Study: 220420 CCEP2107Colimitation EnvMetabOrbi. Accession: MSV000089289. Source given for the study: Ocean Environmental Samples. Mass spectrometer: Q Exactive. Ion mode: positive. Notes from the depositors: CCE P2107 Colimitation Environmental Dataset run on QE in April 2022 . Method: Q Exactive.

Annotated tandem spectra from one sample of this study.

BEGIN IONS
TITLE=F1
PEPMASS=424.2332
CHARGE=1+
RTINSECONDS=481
119.086 27 C9H11+
283.170 29 C19H23O2+
311.164 42 C20H23O3+
325.179 31 C21H25O3+ (loss of CH9NO4)
329.139 30 C19H21O5+ (loss of C3H13NO2)
329.175 46 C20H25O4+ (loss of C2H9NO3)
343.191 51 C21H27O4+ (loss of CH7NO3)
347.149 43 C19H23O6+ (loss of C3H11NO)
347.186 33 C20H27O5+ (loss of C2H7NO2)
357.169 44 C21H25O5+ (loss of CH9NO2)
361.202 50 C21H29O5+ (loss of CH5NO2)
371.185 50 C22H27O5+ (loss of 2 H2O + NH3)
375.142 28
375.181 50 C21H27O6+ (loss of CH7NO)
389.157 30
389.196 100 C22H29O6+ (loss of H2O + NH3)
407.168 33
407.212 64
END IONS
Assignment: Likely formula C22H30O7 ([M+NH4]+, ion C22H34NO7+). Estimated probability 0.96.

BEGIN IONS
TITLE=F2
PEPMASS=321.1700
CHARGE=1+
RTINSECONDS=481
105.070 27 C8H9+
107.086 31 C8H11+
133.101 30 C10H13+
145.102 33 C11H13+
157.102 30 C12H13+
159.117 32 C12H15+
173.133 30 C13H17+
197.133 28 C15H17+
201.128 29 C14H17O+
215.144 30 C15H19O+
229.123 28 C15H17O2+ (loss of C3H8O3)
243.139 48 C16H19O2+ (loss of C2H6O3)
257.154 53 C17H21O2+ (loss of CH2O2 + H2O)
261.149 40 C16H21O3+ (loss of C2H4O2)
275.164 51 C17H23O3+ (loss of CH2O2)
285.149 32 C18H21O3+ (loss of 2 H2O)
303.159 74 C18H23O4+ (loss of H2O)
321.170 100 C18H25O5+ precursor
END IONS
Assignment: Composition C18H25O5+; not identified further. Estimated probability 1.00.

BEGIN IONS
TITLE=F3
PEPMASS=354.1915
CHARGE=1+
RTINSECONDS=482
217.123 13 C14H17O2+
231.139 18 C15H19O2+
237.112 13 C13H17O4+
245.154 16 C16H21O2+
259.133 27 C16H19O3+ (loss of C2H9NO3)
273.149 20 C17H21O3+ (loss of CH7NO3)
273.185 15
277.144 17 C16H21O4+ (loss of C2H7NO2)
287.128 16 C17H19O4+ (loss of CH9NO2)
291.159 31 C17H23O4+ (loss of CH5NO2)
301.144 16 C18H21O4+ (loss of 2 H2O + NH3)
301.180 15
305.139 33 C17H21O5+ (loss of CH7NO)
305.175 13
319.154 48 C18H23O5+ (loss of H2O + NH3)
319.191 27
337.165 100 C18H25O6+ (loss of NH3)
337.202 22
END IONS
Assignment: Likely formula C18H24O6 ([M+NH4]+, ion C18H28NO6+). Estimated probability 0.98.

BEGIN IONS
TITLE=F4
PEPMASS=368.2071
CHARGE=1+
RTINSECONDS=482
227.143 25 C16H19O+
245.154 34 C16H21O2+
255.138 22 C17H19O2+
259.134 18 C16H19O3+
259.170 26 C17H23O2+
273.149 42 C17H21O3+ (loss of C2H9NO3)
287.164 55 C18H23O3+ (loss of CH7NO3)
287.200 19
291.159 31 C17H23O4+ (loss of C2H7NO2)
301.143 34 C18H21O4+ (loss of CH9NO2)
305.175 60 C18H25O4+ (loss of CH5NO2)
315.159 35 C19H23O4+ (loss of 2 H2O + NH3)
315.196 29
319.154 60 C18H23O5+ (loss of CH7NO)
333.170 100 C19H25O5+ (loss of H2O + NH3)
333.207 34
351.142 20
351.180 86 C19H27O6+ (loss of NH3)
END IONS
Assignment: Likely formula C19H26O6 ([M+NH4]+, ion C19H30NO6+). Estimated probability 0.99.

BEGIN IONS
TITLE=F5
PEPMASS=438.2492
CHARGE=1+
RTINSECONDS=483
107.086 41 C8H11+
119.086 35 C9H11+
283.169 36
297.149 37
311.165 35 C20H23O3+
315.159 39
343.154 50 C20H23O5+ (loss of C3H13NO2)
343.191 51 C21H27O4+ (loss of C2H9NO3)
357.206 64 C22H29O4+ (loss of CH7NO3)
361.163 40
371.188 51
375.178 53
385.202 72 C23H29O5+ (loss of 2 H2O + NH3)
389.156 60
403.173 91
403.213 100 C23H31O6+ (loss of H2O + NH3)
421.178 72
421.226 47
END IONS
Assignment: Likely formula C23H32O7 ([M+NH4]+, ion C23H36NO7+). Estimated probability 0.96.

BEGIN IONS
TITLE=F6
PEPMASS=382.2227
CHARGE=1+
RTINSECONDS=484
101.060 46 C5H9O2+
161.133 19 C12H17+
245.154 27 C16H21O2+
259.170 19 C17H23O2+
269.154 25 C18H21O2+
273.149 22 C17H21O3+
287.164 40 C18H23O3+ (loss of C2H9NO3)
301.180 37 C19H25O3+ (loss of CH7NO3)
305.175 27 C18H25O4+ (loss of C2H7NO2)
315.159 30 C19H23O4+ (loss of CH9NO2)
319.154 24 C18H23O5+ (loss of C2H9NO)
319.190 37 C19H27O4+ (loss of CH5NO2)
329.175 39 C20H25O4+ (loss of 2 H2O + NH3)
333.170 100 C19H25O5+ (loss of CH7NO)
347.149 27
347.186 78 C20H27O5+ (loss of H2O + NH3)
365.158 27
365.197 53 C20H29O6+ (loss of NH3)
END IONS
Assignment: Likely formula C20H28O6 ([M+NH4]+, ion C20H32NO6+). Estimated probability 0.98.

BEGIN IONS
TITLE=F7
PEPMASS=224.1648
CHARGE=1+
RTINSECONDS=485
110.060 3 C6H8NO+
138.091 9 C8H12NO+ (loss of C5H10O)
152.107 3 C9H14NO+ (loss of C4H8O)
163.099 3
164.107 19 C10H14NO+ (loss of C3H8O)
178.123 4 C11H16NO+ (loss of C2H6O)
192.110 3
206.154 67 C13H20NO+ (loss of H2O)
224.165 100 C13H22NO2+ precursor
END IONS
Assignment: Likely formula C13H21NO2 ([M+H]+, ion C13H22NO2+). Estimated probability 0.84.

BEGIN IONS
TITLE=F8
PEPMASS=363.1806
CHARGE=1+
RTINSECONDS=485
93.070 27 C7H9+
107.086 28 C8H11+
119.086 29 C9H11+
149.024 32 C8H5O3+
159.117 27 C12H15+
239.143 28 C17H19O+
257.153 31 C17H21O2+
267.138 29 C18H19O2+ (loss of C2H8O4)
271.169 29 C18H23O2+ (loss of C2H4O4)
285.149 41 C18H21O3+ (loss of C2H6O3)
299.165 47 C19H23O3+ (loss of CH2O2 + H2O)
303.159 30 C18H23O4+ (loss of C2H4O2)
317.175 47 C19H25O4+ (loss of CH2O2)
331.155 30 C19H23O5+ (loss of CH4O)
345.170 57 C20H25O5+ (loss of H2O)
345.207 28
346.172 27
363.179 100 C20H27O6+ precursor
END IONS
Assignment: Composition C20H27O6+; not identified further. Estimated probability 1.00.

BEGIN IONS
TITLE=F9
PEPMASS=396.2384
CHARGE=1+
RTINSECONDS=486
83.049 100 C5H7O+
95.049 42 C6H7O+
95.086 45 C7H11+
107.086 37 C8H11+
121.101 43 C9H13+
139.112 35 C9H15O+
163.112 33 C11H15O+
165.091 83 C10H13O2+
301.144 39 C18H21O4+ (loss of C3H13NO2)
315.160 33 C19H23O4+ (loss of C2H11NO2)
319.154 37 C18H23O5+ (loss of C3H11NO)
333.170 68 C19H25O5+ (loss of C2H9NO)
343.191 36 C21H27O4+ (loss of 2 H2O + NH3)
347.149 45
361.164 70
361.202 71 C21H29O5+ (loss of H2O + NH3)
379.175 69
379.214 35
END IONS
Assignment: Likely formula C21H30O6 ([M+NH4]+, ion C21H34NO6+). Estimated probability 0.93.

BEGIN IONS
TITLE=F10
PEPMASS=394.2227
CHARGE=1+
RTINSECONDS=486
133.101 17 C10H13+
271.170 25 C18H23O2+
281.154 19 C19H21O2+
285.149 20 C18H21O3+
285.185 22 C19H25O2+
295.170 19 C20H23O2+ (loss of CH9NO4)
299.164 41 C19H23O3+ (loss of C2H9NO3)
313.180 41 C20H25O3+ (loss of CH7NO3)
317.176 26 C19H25O4+ (loss of C2H7NO2)
327.159 29 C20H23O4+ (loss of CH9NO2)
331.154 24 C19H23O5+ (loss of C2H9NO)
331.191 43 C20H27O4+ (loss of CH5NO2)
341.175 39 C21H25O4+ (loss of 2 H2O + NH3)
345.171 40 C20H25O5+ (loss of CH7NO)
359.148 27
359.186 100 C21H27O5+ (loss of H2O + NH3)
377.158 37
377.197 81 C21H29O6+ (loss of NH3)
END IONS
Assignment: Likely formula C21H28O6 ([M+NH4]+, ion C21H32NO6+). Estimated probability 0.99.

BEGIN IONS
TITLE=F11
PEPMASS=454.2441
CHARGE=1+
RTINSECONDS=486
93.070 29 C7H9+
105.070 29 C8H9+
107.086 31 C8H11+
109.065 38 C7H9O+
109.101 29 C8H13+
159.117 29 C12H15+
285.149 30
327.159 31 C20H23O4+
341.175 46 C21H25O4+
359.186 55 C21H27O5+ (loss of C2H9NO3)
373.202 43 C22H29O5+ (loss of CH7NO3)
387.181 66 C22H27O6+ (loss of CH9NO2)
391.217 37
401.193 40
405.152 30
405.196 58
419.207 100 C23H31O7+ (loss of H2O + NH3)
437.227 43
END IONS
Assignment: Likely formula C23H32O8 ([M+NH4]+, ion C23H36NO8+). Likely class: Prenol lipids. Estimated probability 0.97.

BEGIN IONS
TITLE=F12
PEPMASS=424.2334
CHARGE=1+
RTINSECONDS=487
119.086 28 C9H11+
135.081 43 C9H11O+
179.107 44 C11H15O2+
180.111 29
283.170 39 C19H23O2+
311.164 34 C20H23O3+
329.138 28 C19H21O5+ (loss of C3H13NO2)
329.175 49 C20H25O4+ (loss of C2H9NO3)
343.191 50 C21H27O4+ (loss of CH7NO3)
347.186 33 C20H27O5+ (loss of C2H7NO2)
357.170 43 C21H25O5+ (loss of CH9NO2)
361.202 46 C21H29O5+ (loss of CH5NO2)
371.186 40 C22H27O5+ (loss of 2 H2O + NH3)
375.141 29
375.183 52
389.197 100 C22H29O6+ (loss of H2O + NH3)
407.167 41
407.213 67
END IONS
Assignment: Likely formula C22H30O7 ([M+NH4]+, ion C22H34NO7+). Estimated probability 0.95.

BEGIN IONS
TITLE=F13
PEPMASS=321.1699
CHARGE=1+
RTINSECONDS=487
95.086 26 C7H11+
107.086 26 C8H11+
159.117 28 C12H15+
161.096 27 C11H13O+
173.132 26 C13H17+
187.112 27 C13H15O+
201.127 28 C14H17O+
229.123 28 C15H17O2+ (loss of C3H8O3)
243.138 52 C16H19O2+ (loss of C2H6O3)
257.154 40 C17H21O2+ (loss of CH2O2 + H2O)
261.149 40 C16H21O3+ (loss of C2H4O2)
275.164 40 C17H23O3+ (loss of CH2O2)
285.149 30 C18H21O3+ (loss of 2 H2O)
289.144 28 C17H21O4+ (loss of CH4O)
303.159 70 C18H23O4+ (loss of H2O)
303.195 29
304.161 37
321.170 100 C18H25O5+ precursor
END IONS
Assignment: Likely formula C18H24O5 ([M+H]+, ion C18H25O5+). Estimated probability 0.88.

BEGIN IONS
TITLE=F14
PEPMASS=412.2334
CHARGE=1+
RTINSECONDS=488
117.055 38 C5H9O3+
257.154 36
299.165 49 C19H23O3+
303.160 50 C18H23O4+
317.175 67 C19H25O4+ (loss of C2H9NO3)
327.160 35 C20H23O4+ (loss of CH11NO3)
331.191 42 C20H27O4+ (loss of CH7NO3)
335.149 34 C18H23O6+ (loss of C3H11NO)
335.187 40 C19H27O5+ (loss of C2H7NO2)
345.170 83 C20H25O5+ (loss of CH9NO2)
349.165 35 C19H25O6+ (loss of C2H9NO)
359.186 62 C21H27O5+ (loss of 2 H2O + NH3)
363.143 38
363.181 64 C20H27O6+ (loss of CH7NO)
377.158 43
377.197 100 C21H29O6+ (loss of H2O + NH3)
395.165 48
395.212 53
END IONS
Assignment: Likely formula C21H30O7 ([M+NH4]+, ion C21H34NO7+). Estimated probability 0.96.

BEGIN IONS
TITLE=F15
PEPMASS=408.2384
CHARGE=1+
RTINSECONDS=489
267.138 23
285.149 24
299.165 27 C19H23O3+
313.144 39 C19H21O4+ (loss of C3H13NO2)
313.180 39 C20H25O3+ (loss of C2H9NO3)
327.159 24 C20H23O4+ (loss of C2H11NO2)
327.196 48 C21H27O3+ (loss of CH7NO3)
331.155 37 C19H23O5+ (loss of C3H11NO)
331.191 28 C20H27O4+ (loss of C2H7NO2)
345.169 38 C20H25O5+ (loss of C2H9NO)
345.207 38 C21H29O4+ (loss of CH5NO2)
355.191 57 C22H27O4+ (loss of 2 H2O + NH3)
359.149 42
359.187 30
373.164 68
373.202 100 C22H29O5+ (loss of H2O + NH3)
391.174 69
391.214 75
END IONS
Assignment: Likely formula C22H30O6 ([M+NH4]+, ion C22H34NO6+). Estimated probability 0.92.

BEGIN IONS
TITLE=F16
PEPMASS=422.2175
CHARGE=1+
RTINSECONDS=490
107.086 30 C8H11+
121.101 23 C9H13+
135.080 51 C9H11O+
179.107 100 C11H15O2+
299.165 24 C19H23O3+
313.180 23 C20H25O3+
327.159 49 C20H23O4+ (loss of C2H9NO3)
341.175 35 C21H25O4+ (loss of CH7NO3)
341.212 24
345.170 24 C20H25O5+ (loss of C2H7NO2)
355.154 29 C21H23O5+ (loss of CH9NO2)
359.186 39 C21H27O5+ (loss of CH5NO2)
369.209 24
373.164 39
387.180 77 C22H27O6+ (loss of H2O + NH3)
387.218 48
405.187 76
405.231 28
END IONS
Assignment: Likely formula C22H28O7 ([M+NH4]+, ion C22H32NO7+). Estimated probability 0.97.

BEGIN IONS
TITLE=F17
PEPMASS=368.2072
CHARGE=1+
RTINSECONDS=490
159.117 21 C12H15+
227.144 22 C16H19O+
231.138 22 C15H19O2+
245.154 35 C16H21O2+
255.138 28 C17H19O2+
259.170 30 C17H23O2+
273.149 46 C17H21O3+ (loss of C2H9NO3)
287.165 47 C18H23O3+ (loss of CH7NO3)
291.159 39 C17H23O4+ (loss of C2H7NO2)
301.144 39 C18H21O4+ (loss of CH9NO2)
305.175 67 C18H25O4+ (loss of CH5NO2)
315.159 32 C19H23O4+ (loss of 2 H2O + NH3)
315.196 27
319.154 62 C18H23O5+ (loss of CH7NO)
319.191 21
333.170 100 C19H25O5+ (loss of H2O + NH3)
333.207 35
351.180 83 C19H27O6+ (loss of NH3)
END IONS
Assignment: Likely formula C19H26O6 ([M+NH4]+, ion C19H30NO6+). Estimated probability 0.96.

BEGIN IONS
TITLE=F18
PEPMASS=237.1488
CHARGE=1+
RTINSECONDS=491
83.049 29 C5H7O+
83.086 24 C6H11+
95.086 18 C7H11+
107.086 26 C8H11+
109.101 21 C8H13+
111.044 24 C6H7O2+
121.101 23 C9H13+
133.101 17 C10H13+
137.096 21 C9H13O+
149.133 35 C11H17+ (loss of C3H4O3)
159.117 28 C12H15+ (loss of C2H6O3)
161.096 23 C11H13O+ (loss of C3H8O2)
177.128 42 C12H17O+ (loss of C2H4O2)
179.107 70 C11H15O2+ (loss of C3H6O)
191.143 15 C13H19O+ (loss of CH2O2)
195.138 69 C12H19O2+ (loss of C2H2O)
219.138 24 C14H19O2+ (loss of H2O)
237.149 100 C14H21O3+ precursor
END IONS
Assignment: Likely formula C14H20O3 ([M+H]+, ion C14H21O3+). Estimated probability 0.78.

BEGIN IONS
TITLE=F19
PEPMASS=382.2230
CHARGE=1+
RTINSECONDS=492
83.086 24 C6H11+
169.123 40 C10H17O2+
259.170 22 C17H23O2+
269.154 21 C18H21O2+
273.149 16 C17H21O3+
273.185 17 C18H25O2+
287.164 42 C18H23O3+ (loss of C2H9NO3)
301.180 32 C19H25O3+ (loss of CH7NO3)
305.175 22 C18H25O4+ (loss of C2H7NO2)
315.159 22 C19H23O4+ (loss of CH9NO2)
319.154 22 C18H23O5+ (loss of C2H9NO)
319.191 37 C19H27O4+ (loss of CH5NO2)
329.175 34 C20H25O4+ (loss of 2 H2O + NH3)
333.170 49 C19H25O5+ (loss of CH7NO)
347.148 20
347.186 100 C20H27O5+ (loss of H2O + NH3)
365.158 27
365.196 55 C20H29O6+ (loss of NH3)
END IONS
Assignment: Likely formula C20H28O6 ([M+NH4]+, ion C20H32NO6+). Estimated probability 0.97.

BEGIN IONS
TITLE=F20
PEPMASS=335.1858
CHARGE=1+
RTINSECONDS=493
97.065 16 C6H9O+
107.086 15 C8H11+
113.096 15 C7H13O+
119.086 16 C9H11+
155.107 24 C9H15O2+
157.101 14 C12H13+
177.091 15 C11H13O2+
187.112 15 C13H15O+
215.143 16 C15H19O+
243.138 16 C16H19O2+ (loss of C3H8O3)
257.154 21 C17H21O2+ (loss of C2H6O3)
271.169 20 C18H23O2+ (loss of CH2O2 + H2O)
285.149 17 C18H21O3+ (loss of CH6O2)
289.180 18 C18H25O3+ (loss of CH2O2)
299.164 20 C19H23O3+ (loss of 2 H2O)
303.159 100 C18H23O4+ (loss of CH4O)
317.175 40 C19H25O4+ (loss of H2O)
335.186 86 C19H27O5+ precursor
END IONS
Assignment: Composition C19H27O5+; not identified further. Estimated probability 1.00.

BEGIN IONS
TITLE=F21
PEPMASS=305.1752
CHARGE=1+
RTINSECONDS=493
99.044 20
109.065 19 C7H9O+
119.086 24 C9H11+
123.081 19 C8H11O+
145.101 17 C11H13+
151.076 24 C9H11O2+
157.102 17 C12H13+
159.117 22 C12H15+
171.117 19 C13H15+
185.133 17 C14H17+
189.128 38 C13H17O+
227.107 17 C15H15O2+ (loss of C3H10O2)
227.143 19 C16H19O+ (loss of C2H6O3)
245.154 27 C16H21O2+ (loss of C2H4O2)
259.170 25 C17H23O2+ (loss of CH2O2)
269.154 17 C18H21O2+ (loss of 2 H2O)
287.165 56 C18H23O3+ (loss of H2O)
305.175 100 C18H25O4+ precursor
END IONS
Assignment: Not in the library, but it fragments like parthenolide (C=C1C(=O)OC2C1CCC(C)=CCCC1(C)OC21) offset by +56.0262 = +C3H4O. So [M+H]+ of C18H24O4. The scaffold is a hypothesis. Possibly an in-source product of F17.

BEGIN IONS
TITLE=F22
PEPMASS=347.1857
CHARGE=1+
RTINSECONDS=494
81.070 13 C6H9+
107.086 16 C8H11+
109.065 15 C7H9O+
121.101 13 C9H13+
133.101 15 C10H13+
135.081 15 C9H11O+
145.102 13 C11H13+
157.101 14 C12H13+
171.117 16 C13H15+
173.096 13 C12H13O+
269.154 25 C18H21O2+ (loss of C2H6O3)
283.169 24 C19H23O2+ (loss of CH2O2 + H2O)
287.165 29 C18H23O3+ (loss of C2H4O2)
301.180 23 C19H25O3+ (loss of CH2O2)
311.165 19 C20H23O3+ (loss of 2 H2O)
315.160 16 C19H23O4+ (loss of CH4O)
329.175 45 C20H25O4+ (loss of H2O)
347.185 100 C20H27O5+ precursor
END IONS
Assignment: Composition C20H27O5+; not identified further. Estimated probability 1.00.

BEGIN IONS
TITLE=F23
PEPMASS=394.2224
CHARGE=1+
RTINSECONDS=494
107.086 18 C8H11+
257.154 18 C17H21O2+
271.169 26 C18H23O2+
281.154 20 C19H21O2+
285.149 21 C18H21O3+
285.185 19 C19H25O2+
299.164 41 C19H23O3+ (loss of C2H9NO3)
313.180 42 C20H25O3+ (loss of CH7NO3)
317.175 26 C19H25O4+ (loss of C2H7NO2)
327.159 34 C20H23O4+ (loss of CH9NO2)
331.154 23 C19H23O5+ (loss of C2H9NO)
331.191 53 C20H27O4+ (loss of CH5NO2)
341.175 38 C21H25O4+ (loss of 2 H2O + NH3)
345.170 49 C20H25O5+ (loss of CH7NO)
359.148 22
359.185 100 C21H27O5+ (loss of H2O + NH3)
377.158 35
377.196 91 C21H29O6+ (loss of NH3)
END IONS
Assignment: Likely formula C21H28O6 ([M+NH4]+, ion C21H32NO6+). Estimated probability 0.98.

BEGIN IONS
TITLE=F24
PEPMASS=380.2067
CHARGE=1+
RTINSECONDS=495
107.086 20 C8H11+
157.101 19 C12H13+
239.143 19 C17H19O+
243.138 19 C16H19O2+
257.154 26 C17H21O2+
267.138 21 C18H19O2+
271.169 32 C18H23O2+
285.149 39 C18H21O3+ (loss of C2H9NO3)
299.164 49 C19H23O3+ (loss of CH7NO3)
303.159 32 C18H23O4+ (loss of C2H7NO2)
313.143 24 C19H21O4+ (loss of CH9NO2)
317.175 56 C19H25O4+ (loss of CH5NO2)
327.158 27
331.154 39 C19H23O5+ (loss of CH7NO)
345.169 92 C20H25O5+ (loss of H2O + NH3)
345.207 27
348.268 21
363.180 100 C20H27O6+ (loss of NH3)
END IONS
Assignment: Likely formula C20H26O6 ([M+NH4]+, ion C20H30NO6+). Estimated probability 0.95.

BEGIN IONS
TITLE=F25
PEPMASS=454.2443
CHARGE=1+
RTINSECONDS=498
81.070 36 C6H9+
107.086 48 C8H11+
109.065 37 C7H9O+
109.101 34 C8H13+
119.086 38 C9H11+
133.101 44 C10H13+
157.101 39 C12H13+
341.175 46 C21H25O4+
345.170 37 C20H25O5+
359.186 55 C21H27O5+ (loss of C2H9NO3)
373.203 44
377.197 44 C21H29O6+ (loss of C2H7NO2)
387.181 64 C22H27O6+ (loss of CH9NO2)
391.216 34
401.194 36
405.194 81
419.208 100 C23H31O7+ (loss of H2O + NH3)
437.223 47
END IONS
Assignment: Composition C23H36NO8+; not identified further. Likely class: Prenol lipids. Estimated probability 1.00.

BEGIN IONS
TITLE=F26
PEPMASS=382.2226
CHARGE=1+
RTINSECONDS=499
83.049 39 C5H7O+
107.086 23 C8H11+
241.159 23 C17H21O+
245.154 25 C16H21O2+
259.170 31 C17H23O2+
269.154 27 C18H21O2+
273.185 24 C18H25O2+
287.164 41 C18H23O3+ (loss of C2H9NO3)
301.180 51 C19H25O3+ (loss of CH7NO3)
305.175 35 C18H25O4+ (loss of C2H7NO2)
315.159 41 C19H23O4+ (loss of CH9NO2)
319.191 56 C19H27O4+ (loss of CH5NO2)
329.175 44 C20H25O4+ (loss of 2 H2O + NH3)
333.170 57 C19H25O5+ (loss of CH7NO)
347.148 23
347.186 100 C20H27O5+ (loss of H2O + NH3)
365.158 29
365.196 73 C20H29O6+ (loss of NH3)
END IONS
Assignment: Likely formula C20H28O6 ([M+NH4]+, ion C20H32NO6+). Estimated probability 0.98.

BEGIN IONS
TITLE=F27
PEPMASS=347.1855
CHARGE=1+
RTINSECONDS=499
81.070 12 C6H9+
93.070 12 C7H9+
95.086 12 C7H11+
119.086 12 C9H11+
121.101 12 C9H13+
145.101 13 C11H13+
157.102 14 C12H13+
173.096 12 C12H13O+
227.143 12 C16H19O+
269.154 23 C18H21O2+ (loss of C2H6O3)
273.149 12 C17H21O3+ (loss of C3H6O2)
283.170 19 C19H23O2+ (loss of CH2O2 + H2O)
287.164 19 C18H23O3+ (loss of C2H4O2)
301.180 21 C19H25O3+ (loss of CH2O2)
311.164 14 C20H23O3+ (loss of 2 H2O)
315.159 18 C19H23O4+ (loss of CH4O)
329.175 33 C20H25O4+ (loss of H2O)
347.185 100 C20H27O5+ precursor
END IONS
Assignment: Composition C20H27O5+; not identified further. Estimated probability 0.99.

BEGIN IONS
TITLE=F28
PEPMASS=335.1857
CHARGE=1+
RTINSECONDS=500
107.086 35 C8H11+
119.086 34 C9H11+
121.101 28 C9H13+
123.081 26 C8H11O+
133.101 26 C10H13+
157.101 28 C12H13+
215.107 28 C14H15O2+
215.143 26 C15H19O+
243.138 33 C16H19O2+ (loss of C3H8O3)
257.154 61 C17H21O2+ (loss of C2H6O3)
271.170 40 C18H23O2+ (loss of CH2O2 + H2O)
275.165 36 C17H23O3+ (loss of C2H4O2)
289.180 33 C18H25O3+ (loss of CH2O2)
299.164 32 C19H23O3+ (loss of 2 H2O)
303.160 50 C18H23O4+ (loss of CH4O)
317.175 73 C19H25O4+ (loss of H2O)
318.176 27
335.185 100 C19H27O5+ precursor
END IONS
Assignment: Composition C19H27O5+; not identified further. Estimated probability 1.00.

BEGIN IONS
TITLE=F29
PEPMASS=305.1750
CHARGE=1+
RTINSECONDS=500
107.086 18 C8H11+
119.086 19 C9H11+
145.101 21 C11H13+
157.101 21 C12H13+
159.117 18 C12H15+
161.096 17 C11H13O+
171.117 22 C13H15+
185.133 19 C14H17+
199.148 17
203.107 18 C13H15O2+
227.143 23 C16H19O+ (loss of C2H6O3)
241.159 16 C17H21O+ (loss of CH2O2 + H2O)
245.118 26 C15H17O3+ (loss of C3H8O)
245.154 27 C16H21O2+ (loss of C2H4O2)
259.169 28 C17H23O2+ (loss of CH2O2)
269.154 19 C18H21O2+ (loss of 2 H2O)
287.164 56 C18H23O3+ (loss of H2O)
305.175 100 C18H25O4+ precursor
END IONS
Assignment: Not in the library, but it fragments like parthenolide (C=C1C(=O)OC2C1CCC(C)=CCCC1(C)OC21) offset by +56.0262 = +C3H4O. So [M+H]+ of C18H24O4. The formula is firmer than the structure. May be an in-source fragment of F26.
